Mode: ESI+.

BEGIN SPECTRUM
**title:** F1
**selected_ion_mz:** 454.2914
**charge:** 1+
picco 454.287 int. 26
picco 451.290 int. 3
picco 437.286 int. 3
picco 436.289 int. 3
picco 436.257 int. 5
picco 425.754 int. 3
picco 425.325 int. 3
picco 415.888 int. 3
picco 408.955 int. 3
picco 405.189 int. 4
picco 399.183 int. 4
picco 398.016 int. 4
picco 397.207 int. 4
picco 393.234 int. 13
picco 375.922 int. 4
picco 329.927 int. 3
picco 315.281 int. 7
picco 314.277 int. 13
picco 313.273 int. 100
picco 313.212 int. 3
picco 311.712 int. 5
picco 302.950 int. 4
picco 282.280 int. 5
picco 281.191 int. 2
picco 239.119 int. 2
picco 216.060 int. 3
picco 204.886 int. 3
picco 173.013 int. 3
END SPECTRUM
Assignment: Fragments: 313.273 C19H37O3+, 282.280 C18H36NO+. [M+H]+ of LPE 16:0, C21H44NO7P (rule-based lipid annotation). The spectrum gives chain length, not branching or attachment site. Retention time: 4.3 min.

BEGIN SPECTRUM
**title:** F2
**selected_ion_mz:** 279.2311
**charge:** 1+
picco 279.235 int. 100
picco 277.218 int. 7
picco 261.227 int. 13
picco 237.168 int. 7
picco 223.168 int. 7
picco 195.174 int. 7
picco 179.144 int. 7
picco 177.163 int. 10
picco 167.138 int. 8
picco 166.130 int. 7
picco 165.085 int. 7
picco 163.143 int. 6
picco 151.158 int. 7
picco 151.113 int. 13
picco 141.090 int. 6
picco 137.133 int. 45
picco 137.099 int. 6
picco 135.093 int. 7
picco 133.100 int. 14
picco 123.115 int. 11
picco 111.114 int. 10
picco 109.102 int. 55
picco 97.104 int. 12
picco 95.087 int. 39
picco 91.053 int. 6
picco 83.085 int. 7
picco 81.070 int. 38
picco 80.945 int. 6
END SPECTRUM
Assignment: Fragment formulas: 137.133 C10H17+, 109.102 C8H13+. The ion is C18H31O2+. (p = 0.98). Retention time: 5.0 min.

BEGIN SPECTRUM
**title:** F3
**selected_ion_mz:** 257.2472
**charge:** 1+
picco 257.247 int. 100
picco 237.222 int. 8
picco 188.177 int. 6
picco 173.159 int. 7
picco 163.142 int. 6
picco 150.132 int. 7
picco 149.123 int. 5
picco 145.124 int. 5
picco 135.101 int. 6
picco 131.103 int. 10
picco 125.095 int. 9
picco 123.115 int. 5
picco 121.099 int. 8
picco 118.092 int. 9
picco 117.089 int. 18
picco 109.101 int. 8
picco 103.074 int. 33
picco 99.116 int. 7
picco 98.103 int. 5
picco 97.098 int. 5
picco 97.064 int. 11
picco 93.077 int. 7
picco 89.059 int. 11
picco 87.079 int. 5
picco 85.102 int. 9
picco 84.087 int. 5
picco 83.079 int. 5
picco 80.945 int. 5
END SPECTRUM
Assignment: Fragment formulas: 117.089 C6H13O2+, 103.074 C5H11O2+, 97.064 C6H9O+, 85.102 C6H13+. The ion is C16H33O2+. (p = 0.98). Retention time: 5.5 min.
Ranked candidates for C16H32O2 [M+H]+: Methyl pentadecanoate, CCCCCCCCCCCCCCC(=O)OC, p=0.46; Palmitic acid, CCCCCCCCCCCCCCCC(=O)O, p=0.04; not listed, p=0.50

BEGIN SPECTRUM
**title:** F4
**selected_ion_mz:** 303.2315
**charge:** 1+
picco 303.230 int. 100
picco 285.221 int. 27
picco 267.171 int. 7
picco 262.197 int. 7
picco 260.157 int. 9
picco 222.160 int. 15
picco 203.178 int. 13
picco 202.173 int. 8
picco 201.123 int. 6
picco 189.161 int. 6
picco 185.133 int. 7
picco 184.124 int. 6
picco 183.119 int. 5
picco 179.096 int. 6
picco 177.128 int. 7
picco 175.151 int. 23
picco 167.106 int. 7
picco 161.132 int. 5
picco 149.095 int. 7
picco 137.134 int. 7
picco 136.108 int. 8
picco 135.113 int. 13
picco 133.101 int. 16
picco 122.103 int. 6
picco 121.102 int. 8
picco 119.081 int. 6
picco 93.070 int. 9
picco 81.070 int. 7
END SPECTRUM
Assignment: Assigned ions: 285.221 C20H29O+, 133.101 C10H13+. The ion is C20H31O2+. (p = 0.99). Retention time: 5.0 min.

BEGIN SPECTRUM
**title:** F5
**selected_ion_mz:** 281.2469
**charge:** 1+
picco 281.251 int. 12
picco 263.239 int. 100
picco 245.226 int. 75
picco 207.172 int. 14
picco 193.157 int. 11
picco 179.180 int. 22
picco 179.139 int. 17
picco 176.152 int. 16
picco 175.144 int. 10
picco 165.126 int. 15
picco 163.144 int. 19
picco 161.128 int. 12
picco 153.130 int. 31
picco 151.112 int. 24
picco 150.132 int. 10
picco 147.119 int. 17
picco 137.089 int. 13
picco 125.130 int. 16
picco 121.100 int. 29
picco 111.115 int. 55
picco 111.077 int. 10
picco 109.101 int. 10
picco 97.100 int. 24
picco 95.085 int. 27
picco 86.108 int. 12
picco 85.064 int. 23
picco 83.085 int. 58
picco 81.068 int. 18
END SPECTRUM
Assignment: Main product ions: 263.239 C18H31O+, 245.226 C18H29+, 83.085 C6H11+. The ion is C18H33O2+. (p = 0.99). Retention time: 5.3 min.

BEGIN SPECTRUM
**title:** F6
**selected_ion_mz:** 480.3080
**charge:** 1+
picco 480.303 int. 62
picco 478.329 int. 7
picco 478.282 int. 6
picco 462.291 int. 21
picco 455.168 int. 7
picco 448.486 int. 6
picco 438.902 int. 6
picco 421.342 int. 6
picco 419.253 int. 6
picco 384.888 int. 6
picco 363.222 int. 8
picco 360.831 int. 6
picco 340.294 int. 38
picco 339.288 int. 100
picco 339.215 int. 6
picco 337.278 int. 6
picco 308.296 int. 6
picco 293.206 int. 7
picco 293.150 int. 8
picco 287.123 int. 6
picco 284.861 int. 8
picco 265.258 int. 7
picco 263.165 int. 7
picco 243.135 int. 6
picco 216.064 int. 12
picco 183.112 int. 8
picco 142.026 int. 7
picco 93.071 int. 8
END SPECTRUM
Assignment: Main product ions: 339.288 C21H39O3+, 293.150 C13H26O5P+, 93.071 C7H9+. Lipid: LPE 18:1 (C23H46NO7P, [M+H]+). Retention time: 4.4 min.

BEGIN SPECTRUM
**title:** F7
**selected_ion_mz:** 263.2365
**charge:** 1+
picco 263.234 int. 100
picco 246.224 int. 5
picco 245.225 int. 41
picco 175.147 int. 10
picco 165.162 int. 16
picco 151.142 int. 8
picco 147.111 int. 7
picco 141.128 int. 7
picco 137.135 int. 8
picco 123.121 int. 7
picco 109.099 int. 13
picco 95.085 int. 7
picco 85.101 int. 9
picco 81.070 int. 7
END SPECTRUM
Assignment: Main product ions: 245.225 C18H29+, 165.162 C12H21+. The ion is C18H31O+. (p = 0.97). Retention time: 5.3 min.

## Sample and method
Sample origin: Homo sapiens
Acquired on: maXis
Preparation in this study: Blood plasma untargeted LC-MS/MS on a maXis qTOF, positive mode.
Run details: material: blood plasma; treatment: probe drugs (omeprazole, dextromethorphan, caffeine, midazolam); time: 060 min after dosing; clinical group: after antibiotics; method: LC-MS/MS positive mode maXis
Dataset: INN - Drug Metabolism Blood
